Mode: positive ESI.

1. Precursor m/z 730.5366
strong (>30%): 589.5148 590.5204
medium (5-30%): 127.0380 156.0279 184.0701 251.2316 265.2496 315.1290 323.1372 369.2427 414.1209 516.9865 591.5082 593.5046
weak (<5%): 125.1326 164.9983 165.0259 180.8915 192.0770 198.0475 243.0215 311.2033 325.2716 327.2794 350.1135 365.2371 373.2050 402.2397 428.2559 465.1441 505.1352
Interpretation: Composition C40H77NO8P+; not identified further. Class: Glycerophospholipids. (p = 0.98). It comes off at 647 s.
Peak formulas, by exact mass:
m/z 591.5082 C34H72O5P+ loss of C6H5NO3
m/z 428.2559 C22H39NO5P+
m/z 402.2397 C20H37NO5P+
m/z 325.2716 C20H37O3+
m/z 265.2496 C18H33O+
m/z 192.0770 C7H15NO3P+
m/z 156.0279 C6H6NO4+
m/z 127.0380 C6H7O3+
m/z 125.1326 C9H17+

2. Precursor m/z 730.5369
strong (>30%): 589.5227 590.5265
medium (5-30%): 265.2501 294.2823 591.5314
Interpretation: phosphatidylethanolamine; PE 35:2; C40H76NO8P; [M+H]+. It comes off at 684 s.
Peak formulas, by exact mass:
m/z 589.5227 C38H69O4+ loss of C2H8NO4P
m/z 294.2823 C19H36NO+
m/z 265.2501 C18H33O+

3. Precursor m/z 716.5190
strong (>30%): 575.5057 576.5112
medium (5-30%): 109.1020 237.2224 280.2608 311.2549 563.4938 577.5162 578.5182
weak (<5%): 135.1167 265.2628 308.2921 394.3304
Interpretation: [M+H]+ of PE 34:2, C39H74NO8P (rule-based lipid annotation). It comes off at 687 s.
Peak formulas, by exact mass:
m/z 575.5057 C37H67O4+ loss of C2H8NO4P
m/z 394.3304 C24H44NO3+
m/z 311.2549 C19H35O3+
m/z 308.2921 C20H38NO+
m/z 280.2608 C18H34NO+
m/z 237.2224 C16H29O+
m/z 135.1167 C10H15+
m/z 109.1020 C8H13+

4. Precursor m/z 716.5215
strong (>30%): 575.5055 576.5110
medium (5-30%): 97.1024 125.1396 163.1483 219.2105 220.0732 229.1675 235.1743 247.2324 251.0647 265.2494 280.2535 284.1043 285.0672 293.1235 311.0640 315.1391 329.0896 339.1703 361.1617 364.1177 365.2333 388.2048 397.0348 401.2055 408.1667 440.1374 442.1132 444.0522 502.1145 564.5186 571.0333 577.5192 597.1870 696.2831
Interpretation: [M+H]+ of PE 34:2, C39H74NO8P (rule-based lipid annotation). Only the total of carbons and double bonds is known. It comes off at 648 s.
Peak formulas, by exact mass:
m/z 577.5192 C37H69O4+ loss of C2H6NO4P
m/z 575.5055 C37H67O4+ loss of C2H8NO4P
m/z 401.2055 C20H34O6P+
m/z 365.2333 C21H33O5+
m/z 219.2105 C16H27+
m/z 163.1483 C12H19+
m/z 97.1024 C7H13+

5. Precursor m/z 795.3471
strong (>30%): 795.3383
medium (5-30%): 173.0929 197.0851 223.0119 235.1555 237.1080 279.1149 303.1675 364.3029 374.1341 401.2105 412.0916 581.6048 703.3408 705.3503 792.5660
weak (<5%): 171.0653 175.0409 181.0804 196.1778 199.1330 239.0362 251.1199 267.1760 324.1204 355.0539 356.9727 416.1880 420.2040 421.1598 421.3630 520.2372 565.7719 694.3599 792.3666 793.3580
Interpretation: Not annotated. It comes off at 662 s.

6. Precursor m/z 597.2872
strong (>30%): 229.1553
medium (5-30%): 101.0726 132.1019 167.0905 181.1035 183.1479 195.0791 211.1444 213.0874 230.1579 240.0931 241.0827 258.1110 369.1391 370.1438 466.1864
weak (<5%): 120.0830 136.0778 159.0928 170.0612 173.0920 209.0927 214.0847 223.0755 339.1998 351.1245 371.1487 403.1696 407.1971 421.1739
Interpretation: C26H41N6O10+; most likely C26H40N6O10 as [M+H]+. No structure assigned. (p = 0.91). It comes off at 538 s.
Peak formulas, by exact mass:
m/z 466.1864 C21H28N3O9+ loss of C5H13N3O
m/z 370.1438 C12H24N3O10+
m/z 240.0931 C5H14N5O6+
m/z 229.1553 C11H21N2O3+
m/z 223.0755 C15H11O2+
m/z 211.1444 C11H19N2O2+
m/z 209.0927 C10H13N2O3+
m/z 173.0920 C7H13N2O3+
m/z 170.0612 C11H8NO+
m/z 159.0928 C10H11N2+
m/z 132.1019 C6H14NO2+
m/z 101.0726 C4H9N2O+

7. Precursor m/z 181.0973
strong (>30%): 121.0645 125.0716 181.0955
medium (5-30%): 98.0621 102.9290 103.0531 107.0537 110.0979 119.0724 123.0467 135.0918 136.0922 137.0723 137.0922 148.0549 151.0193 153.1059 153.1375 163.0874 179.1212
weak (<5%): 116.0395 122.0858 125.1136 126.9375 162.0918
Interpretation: Composition C9H13N2O2+; not identified further. (p = 0.95). It comes off at 540 s.
Peak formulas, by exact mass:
m/z 181.0955 C9H13N2O2+ (precursor)
m/z 163.0874 C9H11N2O+ loss of H2O
m/z 137.0723 C7H9N2O+ loss of C2H4O
m/z 135.0918 C8H11N2+ loss of CH2O2
m/z 125.0716 C6H9N2O+ loss of C3H4O
m/z 121.0645 C8H9O+ loss of CH4N2O
m/z 110.0979 C7H12N+ loss of C2HNO2
m/z 103.0531 C8H7+ loss of CH6N2O2

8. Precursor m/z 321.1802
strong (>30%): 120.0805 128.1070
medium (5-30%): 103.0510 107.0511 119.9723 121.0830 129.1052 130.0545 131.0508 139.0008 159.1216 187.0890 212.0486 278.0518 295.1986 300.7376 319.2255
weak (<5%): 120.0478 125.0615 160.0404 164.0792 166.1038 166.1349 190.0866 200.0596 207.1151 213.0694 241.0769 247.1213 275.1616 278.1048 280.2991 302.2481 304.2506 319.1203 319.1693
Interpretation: C17H25N2O4+; most likely C17H24N2O4 as [M+H]+. No structure assigned. Class: Carboxylic acids and derivatives. (p = 0.93). It comes off at 609 s.
Peak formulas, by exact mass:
m/z 190.0866 C11H12NO2+ loss of C6H13NO2
m/z 160.0404 C9H6NO2+ loss of C8H19NO2
m/z 131.0508 C9H7O+ loss of C8H18N2O3
m/z 128.1070 C7H14NO+ loss of C10H11NO3
m/z 125.0615 C7H9O2+ loss of C10H16N2O2
m/z 120.0805 C8H10N+
m/z 103.0510 C3H7N2O2+
Chance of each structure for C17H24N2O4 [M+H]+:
CC(=O)NC(CC(C)C)C(=O)NC(Cc1ccccc1)C(=O)O, p=0.14
CC(=O)NC(Cc1ccccc1)C(=O)NC(CC(C)C)C(=O)O, p=0.11
other, p=0.75

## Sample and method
Species named by the depositors: Colostethus panamansis
Acquired on: maXis
Setting: dorsal skin
Medium: R2A broth
Extract: ethyl acetate
Dataset: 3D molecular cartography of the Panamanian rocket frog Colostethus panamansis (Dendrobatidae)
